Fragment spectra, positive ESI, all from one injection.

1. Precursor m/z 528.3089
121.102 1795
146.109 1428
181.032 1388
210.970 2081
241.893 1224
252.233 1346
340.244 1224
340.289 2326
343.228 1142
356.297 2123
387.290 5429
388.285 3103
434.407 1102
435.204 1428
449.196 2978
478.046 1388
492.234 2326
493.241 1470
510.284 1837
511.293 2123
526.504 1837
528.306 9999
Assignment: LPE 22:5, C27H46NO7P, [M+H]+; lysophosphatidylethanolamine by its class-specific fragments. Retention time: 7.2 min.
Annotated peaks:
  528.306 precursor
  121.102 C9H13+

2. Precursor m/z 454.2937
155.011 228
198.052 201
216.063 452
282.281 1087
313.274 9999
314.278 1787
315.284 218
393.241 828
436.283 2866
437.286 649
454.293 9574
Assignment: Fragments are those of a lysophosphatidylethanolamine. Mass fits LPE 16:0, C21H44NO7P, as [M+H]+. Retention time: 7.2 min.
Annotated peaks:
  454.293 precursor
  436.283 C21H43NO6P+
  393.241 C19H38O6P+
  313.274 C19H37O3+
  216.063 C5H15NO6P+

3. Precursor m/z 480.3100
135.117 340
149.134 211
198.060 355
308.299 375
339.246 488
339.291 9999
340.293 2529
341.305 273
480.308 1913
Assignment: LPE 18:1, C23H46NO7P, [M+H]+; lysophosphatidylethanolamine by its class-specific fragments. Retention time: 7.2 min.

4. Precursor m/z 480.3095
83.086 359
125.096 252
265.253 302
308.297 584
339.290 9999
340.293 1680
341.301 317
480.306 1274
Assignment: Lipid: LPE 18:1 (C23H46NO7P, [M+H]+). Retention time: 7.2 min.

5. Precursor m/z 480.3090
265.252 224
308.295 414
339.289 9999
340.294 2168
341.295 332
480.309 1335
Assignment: lysophosphatidylethanolamine; LPE 18:1; C23H46NO7P; [M+H]+. Retention time: 7.3 min.
Annotated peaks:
  480.309 precursor
  339.289 C21H39O3+

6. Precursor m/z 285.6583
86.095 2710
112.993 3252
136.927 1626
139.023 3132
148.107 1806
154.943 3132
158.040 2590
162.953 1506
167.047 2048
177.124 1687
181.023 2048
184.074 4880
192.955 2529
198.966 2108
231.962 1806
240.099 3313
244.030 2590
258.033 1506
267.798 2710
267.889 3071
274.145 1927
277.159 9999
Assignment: No annotation. Retention time: 7.3 min.

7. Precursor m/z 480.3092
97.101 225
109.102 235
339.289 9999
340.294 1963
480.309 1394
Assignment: lysophosphatidylethanolamine; LPE 18:1; C23H46NO7P; [M+H]+. Retention time: 7.3 min.
Annotated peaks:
  480.309 precursor
  339.289 C21H39O3+

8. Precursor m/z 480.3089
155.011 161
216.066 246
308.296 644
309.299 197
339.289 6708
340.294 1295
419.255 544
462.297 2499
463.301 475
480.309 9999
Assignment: Fragments are those of a lysophosphatidylethanolamine. Mass fits LPE 18:1, C23H46NO7P, as [M+H]+. Retention time: 7.4 min.
Annotated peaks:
  480.309 precursor
  462.297 C23H45NO6P+
  419.255 C21H40O6P+
  339.289 C21H39O3+

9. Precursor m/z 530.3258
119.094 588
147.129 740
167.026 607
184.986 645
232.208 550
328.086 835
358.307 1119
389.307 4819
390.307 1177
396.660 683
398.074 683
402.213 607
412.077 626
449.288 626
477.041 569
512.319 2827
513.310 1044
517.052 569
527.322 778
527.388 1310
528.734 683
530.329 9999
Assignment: [M+H]+ of LPE 22:4, C27H48NO7P (rule-based lipid annotation). Double-bond position and branching are not determined. Retention time: 7.6 min.

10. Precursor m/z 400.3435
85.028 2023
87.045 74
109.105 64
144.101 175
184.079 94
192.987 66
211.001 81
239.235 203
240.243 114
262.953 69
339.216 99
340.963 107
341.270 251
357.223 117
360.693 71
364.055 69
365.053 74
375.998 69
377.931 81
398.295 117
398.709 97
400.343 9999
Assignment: [M+H]+ of CAR 16:0, C23H45NO4 (rule-based lipid annotation). Branching and the place of the chain on the backbone are not determined. Retention time: 7.7 min.
Annotated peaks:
  400.343 precursor
  144.101 C7H14NO2+
  85.028 C4H5O2+

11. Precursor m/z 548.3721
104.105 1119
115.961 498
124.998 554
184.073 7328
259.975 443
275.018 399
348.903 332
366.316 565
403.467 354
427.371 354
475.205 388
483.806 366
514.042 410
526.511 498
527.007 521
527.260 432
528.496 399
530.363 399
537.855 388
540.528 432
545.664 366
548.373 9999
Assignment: Fragments are those of a lysophosphatidylcholine. Mass fits LPC 20:2, C28H54NO7P, as [M+H]+. Retention time: 7.8 min.
Annotated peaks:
  548.373 precursor
  366.316 C26H40N+
  184.073 C5H15NO4P+

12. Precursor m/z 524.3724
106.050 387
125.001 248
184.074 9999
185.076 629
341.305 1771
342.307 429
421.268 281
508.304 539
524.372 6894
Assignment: Composition C26H55NO7P+; not identified further. Confidence 1.00. Retention time: 8.0 min.
Annotated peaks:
  524.372 precursor
  341.305 C21H41O3+
  184.074 C5H15NO4P+

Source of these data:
Organism or sample type: Mus musculus
Acquired on: maXis
Sample metadata: material: fetal intestine; treatment: Streptococcus with saline
Dataset: CalTech murine model autism study
Accession: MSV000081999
